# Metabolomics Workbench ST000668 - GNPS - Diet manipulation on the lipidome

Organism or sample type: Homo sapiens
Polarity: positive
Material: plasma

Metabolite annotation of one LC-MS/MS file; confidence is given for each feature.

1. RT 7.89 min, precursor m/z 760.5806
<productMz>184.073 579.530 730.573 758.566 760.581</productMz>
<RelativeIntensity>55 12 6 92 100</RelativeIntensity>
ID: Fragments: 730.573 C41H81NO7P+, 184.073 C5H15NO4P+. [M+H]+ of PC 34:1, C42H82NO8P (rule-based lipid annotation).

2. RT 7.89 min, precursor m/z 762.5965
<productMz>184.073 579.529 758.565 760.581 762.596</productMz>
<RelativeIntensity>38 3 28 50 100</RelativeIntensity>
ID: Fragments are those of a phosphatidylcholine. Mass fits PC 34:0, C42H84NO8P, as [M+H]+. Only the total of carbons and double bonds is known.

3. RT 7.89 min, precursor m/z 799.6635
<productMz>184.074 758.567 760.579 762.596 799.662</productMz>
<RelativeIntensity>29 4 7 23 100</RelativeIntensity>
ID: Fragments are those of a sphingomyelin. Mass fits SM 41:2;O2, C46H91N2O6P, as [M+H]+. Only the total of carbons and double bonds is known.

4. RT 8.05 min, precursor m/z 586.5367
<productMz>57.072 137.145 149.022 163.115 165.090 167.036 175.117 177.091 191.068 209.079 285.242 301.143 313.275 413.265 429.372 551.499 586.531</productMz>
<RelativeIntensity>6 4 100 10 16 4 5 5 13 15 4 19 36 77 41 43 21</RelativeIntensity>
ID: Assigned ions: 313.275 C19H37O3+, 285.242 C17H33O3+, 177.091 C11H13O2+, 165.090 C10H13O2+. Fragments are those of a diacylglycerol. Mass fits DG 16:0_16:0, C35H68O5, as [M+NH4]+. Branching and the place of the chain on the backbone are not determined.

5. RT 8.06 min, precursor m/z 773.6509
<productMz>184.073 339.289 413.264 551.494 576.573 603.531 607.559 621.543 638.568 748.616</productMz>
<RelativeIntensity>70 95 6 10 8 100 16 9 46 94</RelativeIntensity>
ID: Main product ions: 576.573 C38H74NO2+, 339.289 C21H39O3+, 184.073 C5H15NO4P+. Level 3: SM 39:1;O2 | C44H89N2O6P | [M+H]+. Only the total of carbons and double bonds is known.

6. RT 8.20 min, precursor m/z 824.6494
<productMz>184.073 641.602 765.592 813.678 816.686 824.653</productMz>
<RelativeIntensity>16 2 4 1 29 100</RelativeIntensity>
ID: Lipid: PC O-40:4 (C48H90NO7P, [M+H]+).

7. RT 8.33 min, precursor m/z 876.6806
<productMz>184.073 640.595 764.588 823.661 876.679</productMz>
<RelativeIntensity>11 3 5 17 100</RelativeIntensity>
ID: Assigned ions: 823.661 C49H92O7P+, 184.073 C5H15NO4P+. [M+H]+ of PC O-44:6, C52H94NO7P (rule-based lipid annotation). Sum composition; the individual chains are not resolved.

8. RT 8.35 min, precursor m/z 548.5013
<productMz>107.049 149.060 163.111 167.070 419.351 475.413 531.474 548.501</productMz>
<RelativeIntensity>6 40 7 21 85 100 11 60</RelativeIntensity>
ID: Composition C35H66NO3+; not identified further. Likely class: Fatty Acyls. Confidence 1.00.

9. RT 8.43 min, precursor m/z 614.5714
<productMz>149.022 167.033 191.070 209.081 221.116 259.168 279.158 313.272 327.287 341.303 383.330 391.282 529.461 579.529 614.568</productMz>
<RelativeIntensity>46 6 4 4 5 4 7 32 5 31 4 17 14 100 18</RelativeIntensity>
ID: Fragments: 341.303 C21H41O3+, 327.287 C20H39O3+, 313.272 C19H37O3+. Head-group and chain ions give diacylglycerol: DG 16:0_18:0, C37H72O5, [M+NH4]+.

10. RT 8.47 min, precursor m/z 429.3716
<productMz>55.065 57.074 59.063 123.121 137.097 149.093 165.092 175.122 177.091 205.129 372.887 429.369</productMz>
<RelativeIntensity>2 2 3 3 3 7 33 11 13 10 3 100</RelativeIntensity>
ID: Main product ions: 177.091 C11H13O2+, 165.092 C10H13O2+. Composition C29H49O2+; not identified further. Confidence 0.93.

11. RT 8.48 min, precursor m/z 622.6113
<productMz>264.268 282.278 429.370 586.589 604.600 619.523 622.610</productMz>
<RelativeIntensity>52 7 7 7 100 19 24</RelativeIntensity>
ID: Assigned ions: 604.600 C40H78NO2+, 586.589 C40H76NO+, 282.278 C18H36NO+, 264.268 C18H34N+. [M+H]+ of Cer 18:1;O2/22:0, C40H79NO3 (rule-based lipid annotation).

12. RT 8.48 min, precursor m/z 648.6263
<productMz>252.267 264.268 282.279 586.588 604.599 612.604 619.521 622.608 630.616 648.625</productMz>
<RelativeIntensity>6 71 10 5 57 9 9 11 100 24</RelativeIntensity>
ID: Fragments: 630.616 C42H80NO2+, 604.599 C40H78NO2+, 282.279 C18H36NO+, 264.268 C18H34N+. Lipid: Cer 18:1;O2/24:1 (C42H81NO3, [M+H]+).

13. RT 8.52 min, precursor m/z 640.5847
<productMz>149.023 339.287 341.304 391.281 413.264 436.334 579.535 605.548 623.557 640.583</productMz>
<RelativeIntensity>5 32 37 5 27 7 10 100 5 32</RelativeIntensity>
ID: Assigned ions: 605.548 C39H73O4+, 579.535 C37H71O4+, 341.304 C21H41O3+, 339.287 C21H39O3+. Lipid: DG 18:0_18:1 (C39H74O5, [M+NH4]+).

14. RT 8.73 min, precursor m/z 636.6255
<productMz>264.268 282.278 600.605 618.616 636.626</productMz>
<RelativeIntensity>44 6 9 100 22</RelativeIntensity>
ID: Cer 18:1;O2/23:0, C41H81NO3, [M+H]+; ceramide by its class-specific fragments. Double-bond positions are not determined.

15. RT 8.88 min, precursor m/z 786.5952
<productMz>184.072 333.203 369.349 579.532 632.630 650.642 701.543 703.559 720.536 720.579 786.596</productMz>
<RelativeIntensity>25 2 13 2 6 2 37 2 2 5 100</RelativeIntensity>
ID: Main product ions: 701.543 C40H78O7P+, 632.630 C42H82NO2+, 369.349 C27H45+, 184.072 C5H15NO4P+. Fragments are those of a phosphatidylcholine. Mass fits PC 36:2, C44H84NO8P, as [M+H]+.

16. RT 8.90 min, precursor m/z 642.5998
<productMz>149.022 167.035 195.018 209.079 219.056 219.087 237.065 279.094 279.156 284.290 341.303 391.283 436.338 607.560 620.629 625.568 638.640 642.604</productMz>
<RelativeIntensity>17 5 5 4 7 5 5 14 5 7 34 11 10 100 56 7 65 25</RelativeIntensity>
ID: Lipid: DG 18:0_18:0 (C39H76O5, [M+NH4]+). The spectrum gives chain length, not branching or attachment site.

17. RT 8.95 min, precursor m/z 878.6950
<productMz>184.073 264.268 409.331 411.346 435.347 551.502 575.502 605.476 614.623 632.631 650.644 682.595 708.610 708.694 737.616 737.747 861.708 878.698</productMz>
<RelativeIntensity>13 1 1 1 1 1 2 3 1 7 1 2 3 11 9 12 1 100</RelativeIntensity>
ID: Main product ions: 632.631 C42H82NO2+, 575.502 C37H67O4+, 435.347 C27H47O4+, 411.346 C25H47O4+, 264.268 C18H34N+, 184.073 C5H15NO4P+. [M+H]+ of PC O-44:5, C52H96NO7P (rule-based lipid annotation). Only the total of carbons and double bonds is known.

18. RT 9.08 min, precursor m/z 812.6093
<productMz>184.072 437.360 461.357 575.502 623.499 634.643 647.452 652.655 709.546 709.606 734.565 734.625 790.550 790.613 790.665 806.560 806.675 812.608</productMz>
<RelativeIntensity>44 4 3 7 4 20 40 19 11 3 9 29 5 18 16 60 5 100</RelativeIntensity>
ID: Fragments: 734.565 C40H81NO8P+, 184.072 C5H15NO4P+. Lipid: PC 38:3 (C46H86NO8P, [M+H]+).

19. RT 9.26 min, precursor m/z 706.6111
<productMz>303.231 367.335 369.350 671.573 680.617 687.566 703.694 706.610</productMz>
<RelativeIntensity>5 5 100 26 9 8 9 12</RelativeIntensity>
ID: Fragments: 671.573 C47H75O2+, 369.350 C27H45+, 367.335 C27H43+, 303.231 C20H31O2+. Lipid CE 20:4;O (C47H76O3, [M+NH4]+); chains and positions are not fixed. Confidence 0.97.

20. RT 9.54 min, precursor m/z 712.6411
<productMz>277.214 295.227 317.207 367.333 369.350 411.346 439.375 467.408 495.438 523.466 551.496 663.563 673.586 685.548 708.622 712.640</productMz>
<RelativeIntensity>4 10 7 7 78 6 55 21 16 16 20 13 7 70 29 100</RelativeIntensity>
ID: Peaks explained: 495.438 C31H59O4+, 467.408 C29H55O4+, 439.375 C27H51O4+, 369.350 C27H45+. [M+NH4]+ of TG 40:0, C43H82O6 (rule-based lipid annotation).

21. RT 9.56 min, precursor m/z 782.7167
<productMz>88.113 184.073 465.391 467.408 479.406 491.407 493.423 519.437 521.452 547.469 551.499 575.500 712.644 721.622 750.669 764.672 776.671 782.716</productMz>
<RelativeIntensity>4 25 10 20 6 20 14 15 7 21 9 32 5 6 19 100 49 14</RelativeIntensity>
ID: Assigned ions: 712.644 C43H86NO6+, 551.499 C35H67O4+, 467.408 C29H55O4+. Lipid: TG 45:0 (C48H92O6, [M+NH4]+).

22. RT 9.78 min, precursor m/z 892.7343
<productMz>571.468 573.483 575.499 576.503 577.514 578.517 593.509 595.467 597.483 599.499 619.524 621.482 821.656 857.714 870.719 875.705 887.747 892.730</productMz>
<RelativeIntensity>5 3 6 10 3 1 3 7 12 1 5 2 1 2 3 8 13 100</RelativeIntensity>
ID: Fragments: 875.705 C57H95O6+, 619.524 C39H71O5+, 597.483 C39H65O4+, 595.467 C39H63O4+, 575.499 C37H67O4+, 571.468 C37H63O4+. Lipid: TG 54:8 (C57H94O6, [M+NH4]+). Only the total of carbons and double bonds is known.

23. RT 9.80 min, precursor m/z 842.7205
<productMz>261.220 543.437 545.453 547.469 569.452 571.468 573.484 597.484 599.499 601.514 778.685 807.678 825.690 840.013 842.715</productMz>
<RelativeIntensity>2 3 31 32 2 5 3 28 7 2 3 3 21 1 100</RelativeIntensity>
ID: Peaks explained: 825.690 C53H93O6+, 597.484 C39H65O4+, 547.469 C35H63O4+, 545.453 C35H61O4+. Level 3: TG 50:5 | C53H92O6 | [M+NH4]+.

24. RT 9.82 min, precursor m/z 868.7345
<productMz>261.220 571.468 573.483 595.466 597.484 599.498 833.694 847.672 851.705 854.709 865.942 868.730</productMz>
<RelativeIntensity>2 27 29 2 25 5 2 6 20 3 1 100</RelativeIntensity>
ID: Peaks explained: 851.705 C55H95O6+, 597.484 C39H65O4+, 573.483 C37H65O4+, 571.468 C37H63O4+. triacylglycerol; TG 52:6; C55H94O6; [M+NH4]+.

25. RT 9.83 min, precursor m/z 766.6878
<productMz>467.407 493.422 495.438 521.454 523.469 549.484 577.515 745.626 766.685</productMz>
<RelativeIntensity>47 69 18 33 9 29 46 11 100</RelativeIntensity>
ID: Main product ions: 577.515 C37H69O4+, 549.484 C35H65O4+, 521.454 C33H61O4+, 495.438 C31H59O4+, 493.422 C31H57O4+, 467.407 C29H55O4+. triacylglycerol; TG 44:1; C47H88O6; [M+NH4]+.

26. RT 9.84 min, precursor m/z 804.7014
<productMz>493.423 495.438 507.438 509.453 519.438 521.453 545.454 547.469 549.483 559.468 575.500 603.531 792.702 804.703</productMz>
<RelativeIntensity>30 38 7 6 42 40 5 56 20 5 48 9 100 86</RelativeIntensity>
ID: Main product ions: 575.500 C37H67O4+, 547.469 C35H63O4+. Composition C50H94NO6+; not identified further. Likely class: Glycerolipids. Confidence 0.99.

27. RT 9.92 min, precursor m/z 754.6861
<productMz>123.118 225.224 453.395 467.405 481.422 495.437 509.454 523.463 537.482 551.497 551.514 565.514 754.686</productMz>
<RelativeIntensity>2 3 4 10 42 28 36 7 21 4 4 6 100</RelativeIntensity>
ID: Main product ions: 509.454 C32H61O4+, 481.422 C30H57O4+. Lipid: TG 43:0 (C46H88O6, [M+NH4]+).

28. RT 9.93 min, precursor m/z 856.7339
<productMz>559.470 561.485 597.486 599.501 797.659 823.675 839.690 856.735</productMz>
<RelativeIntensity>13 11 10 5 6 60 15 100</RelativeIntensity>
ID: Fragments: 597.486 C39H65O4+, 561.485 C36H65O4+, 559.470 C36H63O4+. Level 3: TG 51:5 | C54H94O6 | [M+NH4]+.

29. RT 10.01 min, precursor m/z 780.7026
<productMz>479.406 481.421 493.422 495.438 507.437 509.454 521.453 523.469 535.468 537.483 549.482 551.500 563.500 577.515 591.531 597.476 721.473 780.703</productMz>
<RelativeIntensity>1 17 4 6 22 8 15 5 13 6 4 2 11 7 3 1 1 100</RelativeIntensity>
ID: Main product ions: 507.437 C32H59O4+, 481.421 C30H57O4+. triacylglycerol; TG 45:1; C48H90O6; [M+NH4]+. Sum composition; the individual chains are not resolved.
